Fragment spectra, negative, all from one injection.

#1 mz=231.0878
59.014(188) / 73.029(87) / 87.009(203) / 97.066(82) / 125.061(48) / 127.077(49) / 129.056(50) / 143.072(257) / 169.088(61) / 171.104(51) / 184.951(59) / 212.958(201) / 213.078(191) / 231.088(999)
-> Composition C10H15O6-; not identified further. Confidence 1.00. Observed at 4.8 min. Collision energy 28.
Annotated peaks: 59.014 C2H3O2-; 73.029 C3H5O2-; 87.009 C3H3O3-; 97.066 C6H9O-; 125.061 C7H9O2-; 127.077 C7H11O2-; 129.056 C6H9O3-; 143.072 C7H11O3- loss of C3H4O3; 169.088 C9H13O3- loss of CH2O3; 213.078 C10H13O5- loss of H2O; 231.088 C10H15O6- precursor

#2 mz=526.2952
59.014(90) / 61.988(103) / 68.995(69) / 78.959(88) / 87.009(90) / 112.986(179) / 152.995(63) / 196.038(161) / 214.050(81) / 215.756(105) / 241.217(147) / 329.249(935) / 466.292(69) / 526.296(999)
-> Fragments are those of a lysophosphatidylethanolamine. Mass fits LPE 22:5, C27H46NO7P, as [M-H]-. The chain is known only by its carbons and double bonds. Observed at 4.8 min. Collision energy 28.
Annotated peaks: 59.014 C2H3O2-; 78.959 O3P-; 87.009 C3H3O3-; 152.995 C3H6O5P-; 196.038 C5H11NO5P-; 214.050 C5H13NO6P-; 241.217 C15H29O2-; 329.249 C22H33O2-; 526.296 C27H45NO7P- precursor

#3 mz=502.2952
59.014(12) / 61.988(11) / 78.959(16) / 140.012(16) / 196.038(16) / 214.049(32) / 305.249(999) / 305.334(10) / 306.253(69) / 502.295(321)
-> [M-H]- of LPE 20:3, C25H46NO7P (rule-based lipid annotation). Observed at 4.8 min. Collision energy 28.
Annotated peaks: 305.249 C20H33O2-; 502.295 C25H45NO7P- precursor

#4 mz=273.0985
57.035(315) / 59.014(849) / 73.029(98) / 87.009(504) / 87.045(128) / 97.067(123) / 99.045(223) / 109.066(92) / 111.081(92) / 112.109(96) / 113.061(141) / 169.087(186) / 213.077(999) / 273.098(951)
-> Composition C12H17O7-; not identified further. Confidence 0.99. Observed at 4.8 min. Collision energy 28.
Annotated peaks: 57.035 C3H5O-; 59.014 C2H3O2-; 73.029 C3H5O2-; 87.009 C3H3O3-; 87.045 C4H7O2-; 97.067 C6H9O-; 99.045 C5H7O2-; 109.066 C7H9O-; 111.081 C7H11O-; 113.061 C6H9O2-; 169.087 C9H13O3-; 213.077 C10H13O5- loss of C2H4O2; 273.098 C12H17O7- precursor

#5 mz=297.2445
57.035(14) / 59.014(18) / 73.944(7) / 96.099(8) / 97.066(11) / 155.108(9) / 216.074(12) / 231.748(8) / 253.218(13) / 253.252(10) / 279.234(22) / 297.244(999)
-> Composition C18H33O3-; not identified further. Confidence 1.00. Observed at 4.9 min. Collision energy 28.
Annotated peaks: 57.035 C3H5O-; 59.014 C2H3O2-; 97.066 C6H9O-; 155.108 C9H15O2-; 253.218 C16H29O2- loss of C2H4O; 279.234 C18H31O2- loss of H2O; 297.244 C18H33O3- precursor

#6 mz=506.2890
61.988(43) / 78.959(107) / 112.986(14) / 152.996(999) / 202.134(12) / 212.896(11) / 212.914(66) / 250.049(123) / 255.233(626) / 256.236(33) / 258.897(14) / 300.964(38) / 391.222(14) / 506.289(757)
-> Ion C24H45NO8P-, likely [M-H]- of C24H46NO8P; structure open. Likely class: Glycerophospholipids. Confidence 0.91. Observed at 4.9 min. Collision energy 28.
Candidates for C24H46NO8P [M-H]-, with the chance of each: CCCCCCCCCCCCCCCC(=O)OCC(COP(=O)(O)O)OC(=O)C1CCCN1 (in silico) 0.07; CCCCCCCCCCCCCCCC(=O)OCC(O)COP(=O)(O)OCCN=CCC=O (in silico) 0.05; C=CC(=O)NCCOP(=O)(O)OCC(O)COC(=O)CCCCCCCCCCCCCCC (in silico) 0.04; none of these 0.84
Annotated peaks: 78.959 O3P-; 152.996 C3H6O5P-; 250.049 C8H13NO6P-; 255.233 C16H31O2-; 506.289 C24H45NO8P- precursor

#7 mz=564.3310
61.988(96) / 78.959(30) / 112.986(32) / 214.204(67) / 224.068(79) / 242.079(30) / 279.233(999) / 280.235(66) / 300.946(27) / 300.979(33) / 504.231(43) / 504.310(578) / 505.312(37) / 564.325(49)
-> lysophosphatidylcholine; LPC 18:2; C26H50NO7P; [M+HCOO]-. Observed at 4.9 min. Collision energy 28.
Annotated peaks: 279.233 C18H31O2-; 504.310 C25H47NO7P- loss of C2H4O2; 564.325 C27H51NO9P- precursor

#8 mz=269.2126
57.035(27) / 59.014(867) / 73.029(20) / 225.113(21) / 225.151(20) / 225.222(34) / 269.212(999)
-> Ion C16H29O3-, likely [M-H]- of C16H30O3; structure open. Confidence 0.89. Observed at 4.9 min. Collision energy 28.
Annotated peaks: 59.014 C2H3O2-; 269.212 C16H29O3- precursor

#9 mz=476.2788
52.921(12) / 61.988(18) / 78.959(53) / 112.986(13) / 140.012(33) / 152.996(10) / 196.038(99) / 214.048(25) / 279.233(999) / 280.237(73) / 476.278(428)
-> Lipid: LPE 18:2 (C23H44NO7P, [M-H]-). Observed at 4.9 min. Collision energy 28.
Annotated peaks: 78.959 O3P-; 196.038 C5H11NO5P-; 279.233 C18H31O2-; 476.278 C23H43NO7P- precursor

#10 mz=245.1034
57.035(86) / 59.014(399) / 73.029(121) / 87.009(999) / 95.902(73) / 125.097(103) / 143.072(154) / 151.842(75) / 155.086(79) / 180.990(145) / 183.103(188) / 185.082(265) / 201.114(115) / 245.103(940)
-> Composition C11H17O6-; not identified further. Confidence 1.00. Observed at 4.9 min. Collision energy 28.
Annotated peaks: 57.035 C3H5O-; 59.014 C2H3O2-; 73.029 C3H5O2-; 87.009 C3H3O3-; 125.097 C8H13O-; 143.072 C7H11O3-; 183.103 C10H15O3- loss of CH2O3; 185.082 C9H13O4- loss of C2H4O2; 201.114 C10H17O4- loss of CO2; 245.103 C11H17O6- precursor

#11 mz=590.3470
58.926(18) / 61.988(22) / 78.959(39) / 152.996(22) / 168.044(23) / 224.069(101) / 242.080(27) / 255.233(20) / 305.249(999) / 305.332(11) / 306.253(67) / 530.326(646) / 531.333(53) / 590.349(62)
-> Lipid: LPC 20:3 (C28H52NO7P, [M+HCOO]-). The chain is known only by its carbons and double bonds. Observed at 4.9 min. Collision energy 28.
Annotated peaks: 224.069 C7H15NO5P-; 305.249 C20H33O2-; 530.326 C27H49NO7P- loss of C2H4O2; 590.349 C29H53NO9P- precursor

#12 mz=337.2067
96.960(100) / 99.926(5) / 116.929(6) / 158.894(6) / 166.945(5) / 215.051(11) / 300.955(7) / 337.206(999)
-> No annotation. Observed at 4.9 min. Collision energy 28.

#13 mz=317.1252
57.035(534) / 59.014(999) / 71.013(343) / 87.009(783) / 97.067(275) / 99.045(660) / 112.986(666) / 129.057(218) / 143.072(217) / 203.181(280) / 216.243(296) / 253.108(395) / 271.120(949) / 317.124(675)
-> Composition C14H21O8-; not identified further. Confidence 0.94. Observed at 4.9 min. Collision energy 28.
Annotated peaks: 57.035 C3H5O-; 59.014 C2H3O2-; 87.009 C3H3O3-; 97.067 C6H9O-; 99.045 C5H7O2-; 129.057 C6H9O3-; 143.072 C7H11O3-; 253.108 C13H17O5- loss of CH2O2 + H2O; 271.120 C13H19O6- loss of CH2O2; 317.124 C14H21O8- precursor

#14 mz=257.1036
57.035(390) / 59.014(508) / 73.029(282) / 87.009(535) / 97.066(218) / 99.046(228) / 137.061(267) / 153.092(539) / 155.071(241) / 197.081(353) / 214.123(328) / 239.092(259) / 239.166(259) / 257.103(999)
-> Composition C12H17O6-; not identified further. Confidence 0.99. Observed at 4.9 min. Collision energy 28.
Annotated peaks: 57.035 C3H5O-; 59.014 C2H3O2-; 73.029 C3H5O2-; 87.009 C3H3O3-; 97.066 C6H9O-; 99.046 C5H7O2-; 137.061 C8H9O2-; 153.092 C9H13O2-; 155.071 C8H11O3-; 197.081 C10H13O4- loss of C2H4O2; 257.103 C12H17O6- precursor

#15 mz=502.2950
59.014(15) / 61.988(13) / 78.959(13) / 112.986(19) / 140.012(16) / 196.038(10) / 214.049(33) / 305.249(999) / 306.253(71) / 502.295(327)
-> Fragments are those of a lysophosphatidylethanolamine. Mass fits LPE 20:3, C25H46NO7P, as [M-H]-. Observed at 4.9 min. Collision energy 28.
Annotated peaks: 305.249 C20H33O2-; 502.295 C25H45NO7P- precursor

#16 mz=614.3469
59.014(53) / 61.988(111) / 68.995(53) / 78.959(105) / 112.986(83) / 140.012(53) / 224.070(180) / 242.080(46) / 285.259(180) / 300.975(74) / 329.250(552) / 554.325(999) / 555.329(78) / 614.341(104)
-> LPC 22:5, C30H52NO7P, [M+HCOO]-; lysophosphatidylcholine by its class-specific fragments. Double-bond position and branching are not determined. Observed at 4.9 min. Collision energy 28.
Annotated peaks: 59.014 C2H3O2-; 78.959 O3P-; 140.012 C2H7NO4P-; 224.070 C7H15NO5P-; 242.080 C7H17NO6P-; 285.259 C21H33-; 300.975 C10H6O9P-; 329.250 C22H33O2-; 554.325 C29H49NO7P- loss of C2H4O2; 614.341 C31H53NO9P- precursor

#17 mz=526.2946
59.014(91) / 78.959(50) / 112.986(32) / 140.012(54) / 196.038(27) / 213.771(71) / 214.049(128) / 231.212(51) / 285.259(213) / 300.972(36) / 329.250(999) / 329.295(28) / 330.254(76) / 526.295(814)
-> [M-H]- of LPE 22:5, C27H46NO7P (rule-based lipid annotation). The chain is known only by its carbons and double bonds. Observed at 5.0 min. Collision energy 28.
Annotated peaks: 59.014 C2H3O2-; 78.959 O3P-; 140.012 C2H7NO4P-; 214.049 C5H13NO6P-; 231.212 C17H27-; 285.259 C21H33-; 329.250 C22H33O2-; 526.295 C27H45NO7P- precursor

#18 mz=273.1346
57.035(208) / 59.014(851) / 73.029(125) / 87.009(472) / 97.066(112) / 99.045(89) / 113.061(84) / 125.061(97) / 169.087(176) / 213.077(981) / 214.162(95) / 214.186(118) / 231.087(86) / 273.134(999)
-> Composition C13H21O6-; not identified further. Confidence 1.00. Observed at 5.0 min. Collision energy 28.
Annotated peaks: 57.035 C3H5O-; 59.014 C2H3O2-; 73.029 C3H5O2-; 87.009 C3H3O3-; 97.066 C6H9O-; 99.045 C5H7O2-; 113.061 C6H9O2-; 125.061 C7H9O2-; 169.087 C9H13O3-; 213.077 C10H13O5- loss of C3H8O; 273.134 C13H21O6- precursor

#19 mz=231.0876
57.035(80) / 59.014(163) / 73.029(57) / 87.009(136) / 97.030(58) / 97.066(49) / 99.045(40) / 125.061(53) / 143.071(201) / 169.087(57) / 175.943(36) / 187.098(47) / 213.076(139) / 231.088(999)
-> Composition C10H15O6-; not identified further. Confidence 1.00. Observed at 5.0 min. Collision energy 28.
Annotated peaks: 57.035 C3H5O-; 59.014 C2H3O2-; 73.029 C3H5O2-; 87.009 C3H3O3-; 97.030 C5H5O2-; 97.066 C6H9O-; 99.045 C5H7O2-; 125.061 C7H9O2-; 143.071 C7H11O3- loss of C3H4O3; 169.087 C9H13O3- loss of CH2O3; 187.098 C9H15O4- loss of CO2; 213.076 C10H13O5- loss of H2O; 231.088 C10H15O6- precursor

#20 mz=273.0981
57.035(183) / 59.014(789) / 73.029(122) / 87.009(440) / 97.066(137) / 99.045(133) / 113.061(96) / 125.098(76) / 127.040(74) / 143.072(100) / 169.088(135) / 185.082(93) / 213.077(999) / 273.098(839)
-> Composition C12H17O7-; not identified further. Confidence 0.99. Observed at 5.0 min. Collision energy 28.
Annotated peaks: 57.035 C3H5O-; 59.014 C2H3O2-; 73.029 C3H5O2-; 87.009 C3H3O3-; 97.066 C6H9O-; 99.045 C5H7O2-; 113.061 C6H9O2-; 125.098 C8H13O-; 127.040 C6H7O3-; 143.072 C7H11O3-; 169.088 C9H13O3-; 185.082 C9H13O4- loss of C3H4O3; 213.077 C10H13O5- loss of C2H4O2; 273.098 C12H17O7- precursor

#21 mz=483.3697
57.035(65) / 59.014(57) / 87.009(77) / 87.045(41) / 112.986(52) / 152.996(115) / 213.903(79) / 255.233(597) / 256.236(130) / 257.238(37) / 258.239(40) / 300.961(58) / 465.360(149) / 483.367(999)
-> Composition C28H51O6-; not identified further. Confidence 0.98. Observed at 5.0 min. Collision energy 28.
Annotated peaks: 57.035 C3H5O-; 59.014 C2H3O2-; 87.009 C3H3O3-; 87.045 C4H7O2-; 255.233 C16H31O2-; 465.360 C28H49O5- loss of H2O; 483.367 C28H51O6- precursor

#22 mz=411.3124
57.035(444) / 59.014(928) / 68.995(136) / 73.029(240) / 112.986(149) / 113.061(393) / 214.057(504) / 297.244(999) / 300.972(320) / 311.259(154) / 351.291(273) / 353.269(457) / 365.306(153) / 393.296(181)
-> Composition C24H43O5-; not identified further. Confidence 0.99. Observed at 5.0 min. Collision energy 28.
Annotated peaks: 57.035 C3H5O-; 59.014 C2H3O2-; 73.029 C3H5O2-; 113.061 C6H9O2-; 297.244 C18H33O3-; 311.259 C19H35O3-; 351.291 C22H39O3- loss of C2H4O2; 353.269 C21H37O4- loss of C3H6O; 365.306 C23H41O3- loss of CH2O2

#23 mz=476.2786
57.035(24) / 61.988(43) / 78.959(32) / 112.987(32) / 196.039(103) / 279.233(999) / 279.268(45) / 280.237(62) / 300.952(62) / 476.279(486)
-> Level 3: LPE 18:2 | C23H44NO7P | [M-H]-. The chain is known only by its carbons and double bonds. Observed at 5.0 min. Collision energy 28.
Annotated peaks: 196.039 C5H11NO5P-; 279.233 C18H31O2-; 476.279 C23H43NO7P- precursor

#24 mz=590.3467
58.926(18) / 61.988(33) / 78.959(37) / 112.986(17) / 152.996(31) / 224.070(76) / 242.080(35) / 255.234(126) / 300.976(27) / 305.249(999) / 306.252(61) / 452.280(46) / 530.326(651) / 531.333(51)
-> Lipid: LPC 20:3 (C28H52NO7P, [M+HCOO]-). Observed at 5.0 min. Collision energy 28.
Annotated peaks: 224.070 C7H15NO5P-; 255.234 C16H31O2-; 305.249 C20H33O2-; 530.326 C27H49NO7P- loss of C2H4O2

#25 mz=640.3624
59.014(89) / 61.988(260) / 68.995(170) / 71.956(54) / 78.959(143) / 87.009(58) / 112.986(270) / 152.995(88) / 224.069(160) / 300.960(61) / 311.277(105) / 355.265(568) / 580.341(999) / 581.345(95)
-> Fragments are those of a lysophosphatidylcholine. Mass fits LPC 24:6, C32H54NO7P, as [M+HCOO]-. Double-bond position and branching are not determined. Observed at 5.1 min. Collision energy 28.
Annotated peaks: 59.014 C2H3O2-; 78.959 O3P-; 87.009 C3H3O3-; 152.995 C3H6O5P-; 224.069 C11H12O5-•; 355.265 C24H35O2-; 580.341 C31H51NO7P- loss of C2H4O2

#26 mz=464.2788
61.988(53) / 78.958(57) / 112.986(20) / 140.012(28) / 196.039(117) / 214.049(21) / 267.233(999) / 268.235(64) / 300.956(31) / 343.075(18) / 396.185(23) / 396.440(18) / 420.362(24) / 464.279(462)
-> Level 3: LPE 17:1 | C22H44NO7P | [M-H]-. Double-bond position and branching are not determined. Observed at 5.1 min. Collision energy 28.
Annotated peaks: 78.958 O3P-; 196.039 C5H11NO5P-; 267.233 C17H31O2-; 464.279 C22H43NO7P- precursor

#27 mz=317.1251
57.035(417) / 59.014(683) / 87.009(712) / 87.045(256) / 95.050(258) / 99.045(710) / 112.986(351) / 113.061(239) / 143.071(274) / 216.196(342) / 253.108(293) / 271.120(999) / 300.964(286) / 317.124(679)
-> Composition C14H21O8-; not identified further. Confidence 0.94. Observed at 5.1 min. Collision energy 28.
Annotated peaks: 57.035 C3H5O-; 59.014 C2H3O2-; 87.009 C3H3O3-; 87.045 C4H7O2-; 95.050 C6H7O-; 99.045 C5H7O2-; 113.061 C6H9O2-; 143.071 C7H11O3-; 253.108 C13H17O5- loss of CH2O2 + H2O; 271.120 C13H19O6- loss of CH2O2; 317.124 C14H21O8- precursor

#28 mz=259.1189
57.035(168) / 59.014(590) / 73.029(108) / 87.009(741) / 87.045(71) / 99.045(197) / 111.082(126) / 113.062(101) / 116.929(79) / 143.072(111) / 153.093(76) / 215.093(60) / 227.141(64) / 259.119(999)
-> Composition C12H19O6-; not identified further. Confidence 1.00. Observed at 5.1 min. Collision energy 28.
Annotated peaks: 57.035 C3H5O-; 59.014 C2H3O2-; 73.029 C3H5O2-; 87.009 C3H3O3-; 87.045 C4H7O2-; 99.045 C5H7O2-; 111.082 C7H11O-; 113.062 C6H9O2-; 143.072 C7H11O3-; 153.093 C9H13O2-; 215.093 C10H15O5- loss of C2H4O; 259.119 C12H19O6- precursor

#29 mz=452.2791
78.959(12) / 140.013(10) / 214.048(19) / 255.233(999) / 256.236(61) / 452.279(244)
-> [M-H]- of LPE 16:0, C21H44NO7P (rule-based lipid annotation). The spectrum gives chain length, not branching or attachment site. Observed at 5.1 min. Collision energy 28.
Annotated peaks: 255.233 C16H31O2-; 452.279 C21H43NO7P- precursor

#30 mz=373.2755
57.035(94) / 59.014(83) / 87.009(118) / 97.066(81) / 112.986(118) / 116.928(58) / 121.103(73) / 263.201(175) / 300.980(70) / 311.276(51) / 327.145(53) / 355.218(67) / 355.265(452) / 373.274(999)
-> Composition C24H37O3-; not identified further. Confidence 0.92. Observed at 5.1 min. Collision energy 28.
Annotated peaks: 57.035 C3H5O-; 59.014 C2H3O2-; 87.009 C3H3O3-; 97.066 C6H9O-; 121.103 C9H13-; 311.276 C23H35- loss of CH2O3; 355.265 C24H35O2- loss of H2O; 373.274 C24H37O3- precursor

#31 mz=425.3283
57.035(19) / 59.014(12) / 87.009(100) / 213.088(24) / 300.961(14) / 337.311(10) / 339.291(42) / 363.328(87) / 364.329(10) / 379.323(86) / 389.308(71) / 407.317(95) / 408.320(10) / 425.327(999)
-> Composition C25H45O5-; not identified further. Confidence 0.99. Observed at 5.1 min. Collision energy 28.
Annotated peaks: 57.035 C3H5O-; 59.014 C2H3O2-; 87.009 C3H3O3-; 337.311 C22H41O2- loss of C3H4O3; 339.291 C21H39O3- loss of C4H6O2; 363.328 C24H43O2- loss of CH2O3; 379.323 C24H43O3- loss of CH2O2; 389.308 C25H41O3- loss of 2 H2O; 407.317 C25H43O4- loss of H2O; 425.327 C25H45O5- precursor

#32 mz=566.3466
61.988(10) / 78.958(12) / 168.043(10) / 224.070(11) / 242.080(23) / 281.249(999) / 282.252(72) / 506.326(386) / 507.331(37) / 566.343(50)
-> [M+HCOO]- of LPC 18:1, C26H52NO7P (rule-based lipid annotation). Observed at 5.1 min. Collision energy 28.
Annotated peaks: 281.249 C18H33O2-; 506.326 C25H49NO7P- loss of C2H4O2; 566.343 C27H53NO9P- precursor

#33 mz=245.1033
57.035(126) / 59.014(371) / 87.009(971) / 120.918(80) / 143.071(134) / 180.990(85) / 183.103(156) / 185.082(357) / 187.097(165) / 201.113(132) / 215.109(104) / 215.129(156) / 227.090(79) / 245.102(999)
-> Composition C11H17O6-; not identified further. Confidence 1.00. Observed at 5.1 min. Collision energy 28.
Annotated peaks: 57.035 C3H5O-; 59.014 C2H3O2-; 87.009 C3H3O3-; 143.071 C7H11O3-; 183.103 C10H15O3- loss of CH2O3; 185.082 C9H13O4- loss of C2H4O2; 187.097 C9H15O4- loss of C2H2O2; 201.113 C10H17O4- loss of CO2; 245.102 C11H17O6- precursor

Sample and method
Sample origin: Mus musculus
Mass spectrometer: Thermo Q Exactive HF hybrid Orbitrap
Material: liver
Medium: standard chow diet
Data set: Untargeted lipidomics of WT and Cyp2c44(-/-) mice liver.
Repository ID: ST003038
